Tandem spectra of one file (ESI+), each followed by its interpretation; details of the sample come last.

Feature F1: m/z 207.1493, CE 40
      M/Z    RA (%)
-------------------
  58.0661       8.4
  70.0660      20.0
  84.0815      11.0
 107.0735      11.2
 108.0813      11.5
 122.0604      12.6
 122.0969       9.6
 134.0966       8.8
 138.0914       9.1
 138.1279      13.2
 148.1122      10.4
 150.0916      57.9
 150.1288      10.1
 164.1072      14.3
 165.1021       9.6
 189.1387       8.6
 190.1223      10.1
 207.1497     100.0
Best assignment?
Best ion formula, uncertain: C12H19N2O+. (p = 0.52). Observed at 0.1 min.
Assigned peaks: 58.0661 C3H8N+ | 70.0660 C4H8N+ | 84.0815 C5H10N+ | 107.0735 C7H9N+• | 108.0813 C7H10N+ | 122.0604 C7H8NO+ | 138.0914 C8H12NO+ | 138.1279 C9H16N+ | 148.1122 C10H14N+ | 150.0916 C9H12NO+ | 150.1288 C10H16N+ | 164.1072 C10H14NO+ | 189.1387 C12H17N2+ | 207.1497 C12H19N2O+ (precursor)

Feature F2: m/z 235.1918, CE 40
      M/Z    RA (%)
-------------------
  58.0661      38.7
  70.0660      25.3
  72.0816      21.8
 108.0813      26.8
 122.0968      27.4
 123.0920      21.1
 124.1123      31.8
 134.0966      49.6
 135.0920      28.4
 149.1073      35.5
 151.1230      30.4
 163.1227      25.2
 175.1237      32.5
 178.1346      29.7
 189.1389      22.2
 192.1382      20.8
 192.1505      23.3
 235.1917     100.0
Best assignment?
The ion is C13H23N4+. This ion alone may not settle the call. (p = 0.96). Observed at 0.2 min.
Assigned peaks: 58.0661 C3H8N+ | 70.0660 C4H8N+ | 72.0816 C4H10N+ | 108.0813 C7H10N+ | 123.0920 C7H11N2+ | 124.1123 C8H14N+ | 149.1073 C9H13N2+ | 151.1230 C9H15N2+ | 175.1237 C11H15N2+ | 178.1346 C10H16N3+ | 189.1389 C12H17N2+ | 192.1382 C10H16N4+• | 192.1505 C11H18N3+ | 235.1917 C13H23N4+ (precursor)

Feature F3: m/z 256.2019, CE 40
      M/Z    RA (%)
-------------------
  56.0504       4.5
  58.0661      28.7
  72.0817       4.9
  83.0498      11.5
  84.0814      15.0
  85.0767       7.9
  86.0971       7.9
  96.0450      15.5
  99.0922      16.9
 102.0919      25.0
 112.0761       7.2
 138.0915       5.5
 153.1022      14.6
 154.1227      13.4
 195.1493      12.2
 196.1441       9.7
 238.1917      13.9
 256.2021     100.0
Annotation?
Best formula C13H25N3O2 as [M+H]+; not identified further. Observed at 0.6 min.
Assigned peaks: 56.0504 C3H6N+ | 58.0661 C3H8N+ | 72.0817 C4H10N+ | 83.0498 C5H7O+ | 84.0814 C5H10N+ | 85.0767 C4H9N2+ | 86.0971 C5H12N+ | 96.0450 C5H6NO+ | 99.0922 C5H11N2+ | 102.0919 C5H12NO+ | 112.0761 C6H10NO+ | 138.0915 C8H12NO+ | 153.1022 C8H13N2O+ | 154.1227 C9H16NO+ | 195.1493 C11H19N2O+ | 238.1917 C13H24N3O+ | 256.2021 C13H26N3O2+ (precursor)

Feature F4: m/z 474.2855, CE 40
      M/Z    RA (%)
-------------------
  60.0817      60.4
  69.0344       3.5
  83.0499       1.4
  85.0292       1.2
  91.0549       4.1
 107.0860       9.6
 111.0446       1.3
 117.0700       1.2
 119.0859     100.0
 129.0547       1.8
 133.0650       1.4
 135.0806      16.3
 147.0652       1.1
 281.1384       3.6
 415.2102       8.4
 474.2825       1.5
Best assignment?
The ion is best explained as C27H40NO6+. Observed at 0.7 min.
Assigned peaks: 60.0817 C3H10N+ | 91.0549 C7H7+ | 107.0860 C8H11+ | 119.0859 C9H11+ | 474.2825 C27H40NO6+ (precursor)

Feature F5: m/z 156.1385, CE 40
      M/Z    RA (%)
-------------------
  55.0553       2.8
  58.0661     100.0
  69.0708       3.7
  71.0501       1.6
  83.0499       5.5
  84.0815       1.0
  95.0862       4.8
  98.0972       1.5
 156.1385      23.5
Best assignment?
The ion is C9H18NO+. (p = 1.00). Observed at 0.8 min.
Assigned peaks: 58.0661 C3H8N+ | 83.0499 C5H7O+ | 95.0862 C7H11+ | 156.1385 C9H18NO+ (precursor)

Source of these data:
Organism or sample type: Mus musculus
Mass spectrometer: Thermo Q Exactive Plus Orbitrap
Sample metadata: treatment: transverse aortic constriction; time: 8 weeks post-surgery; genotype: Fgf21 floxed control (wild type); material: heart; method: positive ion mode, reversed phase C18; sample source: Heart
Study: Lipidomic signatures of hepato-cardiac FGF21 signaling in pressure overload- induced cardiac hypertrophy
